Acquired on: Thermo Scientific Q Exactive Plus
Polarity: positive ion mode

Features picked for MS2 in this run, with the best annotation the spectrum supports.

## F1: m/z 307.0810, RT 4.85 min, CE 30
139.0387 [999] "C7H7O3+"
151.0388 [58] "C8H7O3+"
163.0387 [87] "C9H7O3+"
169.0493 [34] "C8H9O4+"
181.0493 [69] "C9H9O4+"
195.0653 [30] "C10H11O4+"
307.0812 [32] "C15H15O7+ precursor"
ID: C15H14O7, seen as [M+H]+. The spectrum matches Epigallocatechin, Oc1cc(O)c2c(c1)OC(c1cc(O)c(O)c(O)c1)C(O)C2 (MSI level 2).

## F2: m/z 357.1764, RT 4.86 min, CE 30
86.0965 [117] "C5H12N+"
87.0441 [69] "C4H7O2+"
89.0596 [104] "C4H9O2+"
90.0549 [208] "C3H8NO2+"
103.0387 [230] "C4H7O3+"
133.0856 [76]
141.1019 [416] "C7H13N2O+"
147.0761 [315] "C5H11N2O3+"
169.0967 [91] "C8H13N2O2+"
211.1075 [999] "C10H15N2O3+"
268.1288 [286] "C12H18N3O4+"
339.1657 [66] "C15H23N4O5+"
341.1793 [108]
357.1729 [104] "C15H25N4O6+ precursor"
ID: C15H25N4O6+; most likely C15H24N4O6 as [M+H]+. No structure assigned. Class: Carboxylic acids and derivatives. (p = 0.97)

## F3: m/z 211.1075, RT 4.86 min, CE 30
70.0655 [84] "C4H8N+"
72.0811 [999] "C4H10N+"
108.0441 [85] "C6H6NO+"
113.1072 [90] "C6H13N2+"
120.0804 [212] "C8H10N+"
122.0232 [170] "C6H4NO2+"
122.0961 [890] "C8H12N+"
139.1228 [263] "C8H15N2+"
141.1021 [222] "C7H13N2O+"
150.0911 [319] "C9H12NO+"
152.0341 [385] "C7H6NO3+"
167.1178 [267] "C9H15N2O+"
194.0809 [222] "C10H12NO3+"
211.1077 [523] "C10H15N2O3+ precursor"
ID: Composition C10H15N2O3+; not identified further. (p = 0.99) May be an in-source fragment of F2.

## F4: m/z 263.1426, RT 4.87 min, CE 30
70.0655 [88] "C4H8N+"
86.0965 [999] "C5H12N+"
87.0441 [56]
87.0998 [27]
104.0527 [48] "C4H10NS+"
116.0705 [142] "C5H10NO2+"
120.0807 [139] "C8H10N+"
133.0315 [26] "C5H9O2S+"
150.0583 [177] "C5H12NO2S+"
169.1334 [24] "C9H17N2O+"
263.1409 [102] "C11H23N2O3S+ precursor"
ID: Leu-met, C11H22N2O3S, [M+H]+, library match (level 2). SMILES CSCCC(NC(=O)C(N)CC(C)C)C(=O)O Could also be H-Ile-Met-OH (CCC(C)C(N)C(=O)NC(CCSC)C(=O)O). Class: Organic acids and derivatives > Carboxylic acids and derivatives.

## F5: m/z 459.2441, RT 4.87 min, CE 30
70.0655 [631] "C4H8N+"
86.0965 [92] "C5H12N+"
102.0550 [33]
129.0656 [23]
197.1289 [30]
199.1075 [32]
215.1392 [91] "C10H19N2O3+"
217.1183 [999] "C9H17N2O4+"
218.1212 [39]
243.1339 [25]
459.2487 [44] "C20H35N4O8+ precursor"
ID: Composition C20H35N4O8+; not identified further. Class: Polypeptides. (p = 0.99)

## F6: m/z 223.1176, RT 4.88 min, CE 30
58.0656 [36]
59.0497 [382] "C3H7O+"
73.0288 [182] "C3H5O2+"
87.0440 [103] "C4H7O2+"
89.0597 [145] "C4H9O2+"
93.0699 [103] "C7H9+"
103.0388 [47] "C4H7O3+"
117.0545 [999] "C5H9O3+"
121.0649 [52] "C8H9O+"
133.0859 [54]
149.0236 [151]
165.0542 [111]
177.0544 [31]
223.1161 [37] "C9H19O6+ precursor"
ID: C9H19O6+; most likely C9H18O6 as [M+H]+. No structure assigned. (p = 1.00).
Structure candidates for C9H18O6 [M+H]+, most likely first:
  methyl 2-[2-[2-(2-hydroxyethoxy)ethoxy]ethoxy]acetate, COC(=O)COCCOCCOCCO 0.09
  2-[2-(2-hydroxyethoxy)ethoxy]ethyl 2-methoxyacetate, COCC(=O)OCCOCCOCCO 0.04
  other 0.87

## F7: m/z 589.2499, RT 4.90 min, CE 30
70.0656 [21]
84.0446 [161] "C4H6NO+"
86.0966 [21]
107.0490 [296] "C7H7O+"
130.0498 [197] "C5H8NO3+"
131.0490 [32]
149.0598 [251] "C9H9O2+"
166.0859 [265] "C9H12NO2+"
232.0938 [26]
278.1018 [45] "C14H16NO5+"
295.1288 [999] "C14H19N2O5+"
296.1310 [43]
ID: Composition C28H37N4O10+; not identified further. (p = 0.95)

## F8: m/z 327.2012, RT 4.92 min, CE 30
87.0442 [55] "C4H7O2+"
89.0597 [999] "C4H9O2+"
98.9841 [820]
103.0388 [227] "C4H7O3+"
107.0702 [42] "C4H11O3+"
133.0858 [590]
174.9922 [187]
177.1120 [183] "C8H17O4+"
251.0003 [85]
265.1275 [31]
283.1751 [795] "C12H27O7+"
293.1234 [50]
311.1335 [47]
327.2018 [137] "C14H31O8+ precursor"
ID: heptaethylene glycol, OCCOCCOCCOCCOCCOCCOCCO; C14H30O8, [M+H]+. No standard was run. Class: Organooxygen compounds. (p = 0.91).
Structure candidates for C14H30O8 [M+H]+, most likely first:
  heptaethylene glycol, OCCOCCOCCOCCOCCOCCOCCO 0.91
  other 0.09

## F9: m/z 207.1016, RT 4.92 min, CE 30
67.0547 [164] "C5H7+"
91.0540 [201] "C7H7+"
105.0697 [293] "C8H9+"
117.0697 [91] "C9H9+"
119.0855 [610] "C9H11+"
128.0617 [71]
129.0699 [268] "C10H9+"
133.1011 [82]
143.0853 [320] "C11H11+"
147.0804 [999] "C10H11O+"
161.0966 [150] "C11H13O+"
165.0905 [116] "C10H13O2+"
189.0907 [140] "C12H13O2+"
207.1013 [320] "C12H15O3+ precursor"
ID: Composition C12H15O3+; not identified further. (p = 1.00)

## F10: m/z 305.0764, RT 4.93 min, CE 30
70.0655 [56] "C4H8N+"
116.0494 [125] "C8H6N+"
137.0598 [104] "C8H9O2+"
139.0388 [138] "C7H7O3+"
144.0443 [274] "C9H6NO+"
172.0392 [636] "C10H6NO2+"
187.0861 [112] "C11H11N2O+"
189.0652 [51] "C10H9N2O2+"
190.0495 [342] "C10H8NO3+"
199.0502 [53] "C11H7N2O2+"
215.0817 [139] "C12H11N2O2+"
241.0594 [51] "C13H9N2O3+"
287.0654 [59] "C14H11N2O5+"
305.0772 [999] "C14H13N2O6+ precursor"
ID: C14H13N2O6+; most likely C14H12N2O6 as [M+H]+. No structure assigned. Class: Carboxylic acids and derivatives. (p = 0.97).
Structure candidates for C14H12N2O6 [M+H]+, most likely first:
  2-(2-oxo-1,2-dihydroquinoline-4-carboxamido)succinic acid, O=C(O)CC(NC(=O)c1cc(O)nc2ccccc12)C(=O)O 0.17
  other 0.83

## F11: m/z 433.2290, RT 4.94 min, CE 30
60.0449 [28]
70.0653 [31]
72.0812 [223] "C4H10N+"
86.0965 [999] "C5H12N+"
173.1278 [44] "C8H17N2O2+"
187.1075 [310] "C8H15N2O3+"
201.1232 [103] "C9H17N2O3+"
205.1177 [39]
215.1028 [173] "C9H15N2O4+"
219.1341 [304] "C9H19N2O4+"
229.1186 [45] "C10H17N2O4+"
283.1645 [53] "C14H23N2O4+"
328.1877 [150]
433.2287 [65] "C18H33N4O8+ precursor"
ID: C18H33N4O8+; most likely C18H32N4O8 as [M+H]+. No structure assigned. Class: Polypeptides. (p = 0.98).
Structure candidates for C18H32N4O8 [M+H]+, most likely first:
  CCC(C)C(NC(=O)C(NC(=O)C(N)CC(=O)O)C(C)C)C(=O)NC(CO)C(=O)O (in silico) 0.06
  CC(C)CC(NC(=O)C(NC(=O)C(N)CC(=O)O)C(C)C)C(=O)NC(CO)C(=O)O (in silico) 0.04
  other 0.90

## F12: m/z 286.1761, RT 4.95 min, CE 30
70.0656 [999] "C4H8N+"
86.0965 [319] "C5H12N+"
89.0592 [27]
99.0550 [32]
116.0706 [102] "C5H10NO2+"
127.0500 [60]
127.0864 [794] "C6H11N2O+"
132.1020 [49] "C6H14NO2+"
143.1173 [33]
155.0813 [589] "C7H11N2O2+"
211.1083 [52]
229.1545 [174] "C11H21N2O3+"
240.1328 [95]
286.1764 [170] "C13H24N3O4+ precursor"
ID: Level 3: related to the [M+H]+ ion of diprotin A, CCC(C)C(N)C(=O)N1CCCC1C(=O)NC(C(=O)O)C(C)CC, with -C4H8 (-56.0626 Da). Likely C13H23N3O4, observed as [M+H]+. The scaffold is a hypothesis.

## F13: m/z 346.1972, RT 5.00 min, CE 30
72.0811 [413] "C4H10N+"
86.0965 [999] "C5H12N+"
118.0860 [80] "C5H12NO2+"
132.1016 [56] "C6H14NO2+"
183.1127 [81] "C9H15N2O2+"
187.1082 [158] "C8H15N2O3+"
199.1798 [92] "C11H23N2O+"
201.1229 [303] "C9H17N2O3+"
215.1030 [91] "C9H15N2O4+"
227.1749 [84] "C12H23N2O2+"
229.1180 [339] "C10H17N2O4+"
233.1128 [138] "C9H17N2O5+"
247.1284 [192] "C10H19N2O5+"
346.1970 [250] "C15H28N3O6+ precursor"
ID: C15H28N3O6+; most likely C15H27N3O6 as [M+H]+. No structure assigned. (p = 0.98).
Structure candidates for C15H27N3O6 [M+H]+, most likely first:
  Ile-Asp-Val, CCC(C)C(N)C(=O)NC(CC(=O)O)C(=O)NC(C(=O)O)C(C)C 0.48
  Leu-Asp-Val, CC(C)CC(N)C(=O)NC(CC(=O)O)C(=O)NC(C(=O)O)C(C)C 0.17
  other 0.35

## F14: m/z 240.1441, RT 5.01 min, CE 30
59.0497 [157] "C3H7O+"
84.0808 [31]
86.0962 [38]
87.0440 [61] "C4H7O2+"
89.0596 [150] "C4H9O2+"
90.0629 [38]
103.0388 [23]
103.0750 [23]
117.0544 [999] "C5H9O3+"
133.0856 [45]
134.0968 [33]
163.0961 [70] "C7H15O4+"
197.1279 [22]
223.1174 [231] "C9H19O6+"
ID: Composition C9H22NO6+; not identified further. Class: Carboxylic acids and derivatives. (p = 1.00)

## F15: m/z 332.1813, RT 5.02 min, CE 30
70.0654 [208] "C4H8N+"
72.0810 [74] "C4H10N+"
86.0964 [474] "C5H12N+"
88.0392 [78] "C3H6NO2+"
98.9839 [163]
102.0545 [204] "C4H8NO2+"
155.1177 [71] "C8H15N2O+"
170.1176 [200] "C9H16NO2+"
173.0912 [69] "C7H13N2O3+"
173.1283 [67] "C8H17N2O2+"
215.1390 [999] "C10H19N2O3+"
243.1337 [322] "C11H19N2O4+"
275.1103 [63]
332.1780 [73] "C14H26N3O6+ precursor"
ID: C14H26N3O6+; most likely C14H25N3O6 as [M+H]+. No structure assigned. (p = 0.93)

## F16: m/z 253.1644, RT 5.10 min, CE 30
59.0496 [142] "C3H7O+"
87.0441 [52] "C4H7O2+"
89.0596 [999] "C4H9O2+"
98.9840 [282]
103.0388 [130]
103.0755 [37] "C5H11O2+"
107.0702 [73] "C4H11O3+"
117.0544 [112]
130.0866 [35]
133.0856 [294]
151.0961 [49] "C6H15O4+"
177.1121 [67] "C8H17O4+"
195.1221 [171] "C8H19O5+"
253.1627 [31] "C11H25O6+ precursor"
ID: Level 3: related to the [M+H]+ ion of Tetraethyleneglycol monobutyl ether, CCCCOCCOCCOCCOCCO, with +O -CH2 (+1.9793 Da). Likely C11H24O6, observed as [M+H]+. The formula is firmer than the structure.

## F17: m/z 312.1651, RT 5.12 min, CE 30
61.0288 [73] "C2H5O2+"
68.9009 [85]
69.0340 [95] "C4H5O+"
69.0702 [111] "C5H9+"
85.0285 [999] "C4H5O2+"
87.0806 [188] "C5H11O+"
91.0387 [70] "C3H7O3+"
97.0282 [186] "C5H5O2+"
103.0388 [78] "C4H7O3+"
109.0282 [79] "C6H5O2+"
127.0387 [304] "C6H7O3+"
133.0856 [84]
145.0494 [527] "C6H9O4+"
163.0599 [183] "C6H11O5+"
ID: C12H26NO8+; most likely C12H22O8 as [M+NH4]+. No structure assigned. (p = 0.97)

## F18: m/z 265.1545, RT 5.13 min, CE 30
72.0812 [64] "C4H10N+ valine immonium"
118.0861 [23] "C5H12NO2+"
120.0806 [999] "C8H10N+ phenylalanine immonium"
121.0841 [28]
219.1489 [25] "C13H19N2O+"
265.1546 [72] "C14H21N2O3+ precursor"
ID: [M+H]+, C14H20N2O3, CC(C)C(NC(=O)C(N)Cc1ccccc1)C(=O)O, Phenylalanylvaline [level 2] A positional isomer or stereoisomer could give the same spectrum.

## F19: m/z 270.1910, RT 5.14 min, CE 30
59.0497 [83] "C3H7O+"
84.0444 [184]
89.0596 [999] "C4H9O2+"
96.0854 [119]
126.0371 [68]
129.0654 [132]
130.0497 [747]
133.0856 [219]
141.1071 [140]
147.0762 [110]
177.1119 [219] "C8H17O4+"
195.1227 [137] "C8H19O5+"
243.0799 [178]
253.1644 [373] "C11H25O6+"
ID: Composition C11H28NO6+; not identified further. Class: Organooxygen compounds. (p = 0.97)

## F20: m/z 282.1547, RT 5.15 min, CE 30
71.0858 [47] "C5H11+"
87.0440 [75] "C4H7O2+"
89.0596 [999] "C4H9O2+"
101.0596 [421] "C5H9O2+"
103.0387 [63] "C4H7O3+"
107.0701 [57] "C4H11O3+"
117.0542 [72] "C5H9O3+"
120.0800 [52] "C8H10N+"
121.0839 [55]
133.0855 [449]
177.1113 [109] "C8H17O4+"
265.1269 [41] "C11H21O7+"
ID: Composition C11H24NO7+; not identified further. (p = 0.93)

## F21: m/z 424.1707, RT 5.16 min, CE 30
70.0655 [168] "C4H8N+"
84.0444 [929] "C4H6NO+"
86.0966 [161] "C5H12N+"
102.0545 [133] "C4H8NO2+"
107.0490 [681] "C7H7O+"
120.0806 [151] "C8H10N+"
121.1012 [180] "C9H13+"
130.0497 [753] "C5H8NO3+"
131.0491 [142] "C9H7O+"
149.0596 [599] "C9H9O2+"
166.0857 [743] "C9H12NO2+"
209.1530 [642] "C13H21O2+"
295.1284 [999] "C14H19N2O5+"
424.1706 [633] "C19H26N3O8+ precursor"
ID: C19H26N3O8+; most likely C19H25N3O8 as [M+H]+. No structure assigned. (p = 0.98).
Structure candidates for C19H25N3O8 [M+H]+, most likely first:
  NC(CCC(=O)NC(CCC(=O)NC(Cc1ccccc1)C(=O)O)C(=O)O)C(=O)O (in silico) 0.10
  NC(CCC(=O)NC(CCC(=O)NC(CC(=O)O)c1ccccc1)C(=O)O)C(=O)O (in silico) 0.07
  NC(CCC(=O)NC(CCC(=O)O)C(=O)NC(Cc1ccccc1)C(=O)O)C(=O)O (in silico) 0.04
  other 0.79

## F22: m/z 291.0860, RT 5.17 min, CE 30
119.0489 [26] "C8H7O+"
123.0438 [558] "C7H7O2+"
139.0387 [999] "C7H7O3+"
140.0420 [23]
147.0438 [166] "C9H7O2+"
151.0386 [24] "C8H7O3+"
161.0594 [54] "C10H9O2+"
165.0544 [168] "C9H9O3+"
179.0698 [31] "C10H11O3+"
188.0703 [35]
207.0649 [83] "C11H11O4+"
291.0858 [111] "C15H15O6+ precursor"
ID: Putatively epicatechin (C15H14O6, [M+H]+): c1c(C2Oc3cc(O)cc(O)c3CC2O)ccc(O)c1O Could also be 3`,4,4`,5,7-Pentahydroxyflavan (Oc1cc(O)c2c(c1)OC(c1ccc(O)c(O)c1)CC2O).

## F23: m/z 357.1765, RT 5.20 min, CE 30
86.0963 [240] "C5H12N+"
87.0440 [255] "C4H7O2+"
89.0596 [461] "C4H9O2+"
90.0548 [221] "C3H8NO2+"
103.0388 [708] "C4H7O3+"
116.0701 [110] "C5H10NO2+"
133.0858 [277]
141.1020 [491] "C7H13N2O+"
147.0760 [379] "C5H11N2O3+"
169.0972 [115] "C8H13N2O2+"
211.1074 [999] "C10H15N2O3+"
268.1291 [373] "C12H18N3O4+"
341.1800 [460]
357.1803 [127] "C15H25N4O6+ precursor"
ID: C15H25N4O6+; most likely C15H24N4O6 as [M+H]+. No structure assigned. Class: Carboxylic acids and derivatives. (p = 0.97)

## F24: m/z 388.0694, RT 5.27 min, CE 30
70.0656 [55]
86.0965 [63]
87.0440 [93] "C4H7O2+"
89.0596 [999] "C4H9O2+"
123.0437 [200] "C7H7O2+"
133.0857 [530]
139.0388 [298] "C7H7O3+"
165.0544 [69] "C9H9O3+"
177.1119 [193]
207.0652 [42] "C11H11O4+"
283.1735 [40]
291.0864 [383] "C15H15O6+"
327.2016 [71]
371.2276 [690]
ID: Composition C15H18NO9S+; not identified further. This ion alone may not settle the call. (p = 0.98)

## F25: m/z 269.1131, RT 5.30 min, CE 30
84.0808 [91] "C5H10N+"
89.0597 [49] "C4H9O2+"
130.0497 [162] "C5H8NO3+"
130.0861 [38]
134.0962 [710] "C9H12N+"
161.1073 [384] "C10H13N2+"
178.0860 [917] "C10H12NO2+"
179.1173 [53] "C10H15N2O+"
197.1285 [169] "C10H17N2O2+"
205.0971 [999] "C11H13N2O2+"
206.1007 [49]
223.1083 [114] "C11H15N2O3+"
225.1229 [54] "C11H17N2O3+"
269.1128 [301] "C12H17N2O5+ precursor"
ID: C12H17N2O5+; most likely C12H16N2O5 as [M+H]+. No structure assigned. (p = 0.98).
Structure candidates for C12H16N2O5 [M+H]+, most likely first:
  NC(CCCCn1c(C=O)ccc1C(=O)O)C(=O)O (in silico) 0.18
  other 0.82

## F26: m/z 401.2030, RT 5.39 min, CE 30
70.0656 [999] "C4H8N+"
86.0966 [220] "C5H12N+"
87.0441 [123] "C4H7O2+"
89.0597 [282] "C4H9O2+"
103.0388 [460] "C4H7O3+"
116.0704 [109] "C5H10NO2+"
133.0857 [173]
147.0650 [70] "C6H11O4+"
153.0547 [110] "C8H9O3+"
224.1031 [103] "C10H14N3O3+"
229.1547 [567] "C11H21N2O3+"
367.1962 [66]
385.2060 [227]
401.2040 [156] "C17H29N4O7+ precursor"
ID: C17H29N4O7+; most likely C17H28N4O7 as [M+H]+. No structure assigned. Class: Polypeptides. (p = 0.90).
Structure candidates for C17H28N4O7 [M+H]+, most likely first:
  CCC(C)C(NC(=O)C1CCCN1C(=O)CNC(=O)C(N)CC(=O)O)C(=O)O (in silico) 0.09
  CC(C)CC(NC(=O)C1CCCN1C(=O)CNC(=O)C(N)CC(=O)O)C(=O)O (in silico) 0.04
  other 0.87

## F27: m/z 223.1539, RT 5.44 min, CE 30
58.0656 [99]
59.0496 [860] "C3H7O+"
73.0288 [120] "C3H5O2+"
79.0544 [107] "C6H7+"
87.0442 [84] "C4H7O2+"
89.0596 [999] "C4H9O2+"
93.0698 [332] "C7H9+"
107.0704 [128] "C4H11O3+"
121.0648 [169] "C8H9O+"
149.0233 [414]
155.9742 [84]
165.0540 [234]
177.0546 [98]
200.9725 [141]
ID: C10H23O5+; most likely C10H22O5 as [M+H]+. No structure assigned. (p = 0.96).
Structure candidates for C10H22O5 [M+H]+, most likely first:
  CC(O)COC(C)COCCOCCO (in silico) 0.13
  2-[2-[2-(2-hydroxyethoxy)ethoxy]propoxy]propan-1-ol, CC(CO)OCC(C)OCCOCCO 0.04
  Tetraglyme, COCCOCCOCCOCCOC 0.04
  other 0.79

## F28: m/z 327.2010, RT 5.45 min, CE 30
87.0440 [28]
89.0596 [999] "C4H9O2+"
98.9839 [51]
107.0702 [32]
130.0860 [27]
133.0857 [577]
177.1119 [145] "C8H17O4+"
239.1487 [26]
283.1750 [28]
327.2011 [198] "C14H31O8+ precursor"
ID: Composition C14H31O8+; not identified further. Class: Organooxygen compounds. (p = 1.00)

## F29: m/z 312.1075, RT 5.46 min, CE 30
70.0655 [63] "C4H8N+"
74.0240 [81] "C2H4NO2+"
85.0285 [116] "C4H5O2+"
88.0392 [230] "C3H6NO2+"
89.0597 [76] "C4H9O2+"
101.0596 [415] "C5H9O2+"
116.0340 [92] "C4H6NO3+"
127.0386 [49] "C6H7O3+"
133.0854 [43]
134.0444 [460] "C4H8NO4+"
137.0595 [999] "C8H9O2+"
145.0493 [97] "C6H9O4+"
179.0701 [401] "C10H11O3+"
266.1841 [43]
ID: C14H18NO7+; most likely C14H17NO7 as [M+H]+. No structure assigned. Class: Carboxylic acids and derivatives. (p = 0.95).
Structure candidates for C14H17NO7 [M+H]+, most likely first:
  COc1cc(CCC(=O)NC(CC(=O)O)C(=O)O)ccc1O (in silico) 0.17
  other 0.83

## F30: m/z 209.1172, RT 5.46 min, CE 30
69.0703 [159] "C5H9+"
71.0496 [253] "C4H7O+"
79.0544 [186] "C6H7+"
93.0699 [329] "C7H9+"
105.0699 [180] "C8H9+"
107.0855 [466] "C8H11+"
121.0645 [275] "C8H9O+"
121.1009 [253] "C9H13+"
131.0854 [804] "C10H11+"
145.1008 [364] "C11H13+"
149.0960 [999] "C10H13O+"
163.1115 [324] "C11H15O+"
191.1066 [400] "C12H15O2+"
209.1171 [691] "C12H17O3+ precursor"
ID: Composition C12H17O3+; not identified further. (p = 1.00)

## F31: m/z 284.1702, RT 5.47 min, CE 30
57.0704 [82] "C4H9+"
59.0497 [144] "C3H7O+"
71.0861 [100] "C5H11+"
73.0288 [727] "C3H5O2+"
86.0965 [86]
89.0596 [999] "C4H9O2+"
90.0630 [157]
117.0544 [236] "C5H9O3+"
133.0856 [673]
134.0891 [77]
159.1380 [128] "C9H19O2+"
239.1487 [825] "C10H23O6+"
249.1338 [76] "C11H21O6+"
267.1432 [270] "C11H23O7+"
ID: Composition C11H26NO7+; not identified further. Class: Carboxylic acids and derivatives. (p = 0.96)

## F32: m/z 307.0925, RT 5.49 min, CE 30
86.0966 [88]
87.0441 [84] "C4H7O2+"
130.0650 [580] "C9H8N+"
132.0442 [137] "C8H6NO+"
157.0760 [897] "C10H9N2+"
158.0600 [999] "C10H8NO+"
175.0863 [735] "C10H11N2O+"
201.0651 [71] "C11H9N2O2+"
221.0919 [79] "C11H13N2O3+"
243.0768 [193] "C13H11N2O3+"
247.0706 [77] "C12H11N2O4+"
261.0870 [687] "C13H13N2O4+"
289.0815 [273] "C14H13N2O5+"
307.0918 [193] "C14H15N2O6+ precursor"
ID: C14H15N2O6+; most likely C14H14N2O6 as [M+H]+. No structure assigned. (p = 0.98)

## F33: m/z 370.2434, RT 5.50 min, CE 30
70.0653 [69] "C4H8N+"
86.0963 [76] "C5H12N+"
89.0596 [999] "C4H9O2+"
91.0576 [93]
101.0594 [102] "C5H9O2+"
111.0437 [71] "C6H7O2+"
123.0436 [103] "C7H7O2+"
129.0539 [145] "C6H9O3+"
133.0855 [653]
139.0387 [400] "C7H7O3+"
147.0647 [219] "C6H11O4+"
177.1113 [168] "C8H17O4+"
327.2006 [256] "C14H31O8+"
355.0671 [79]
ID: Composition C16H36NO8+; not identified further. This ion alone may not settle the call. (p = 0.94)
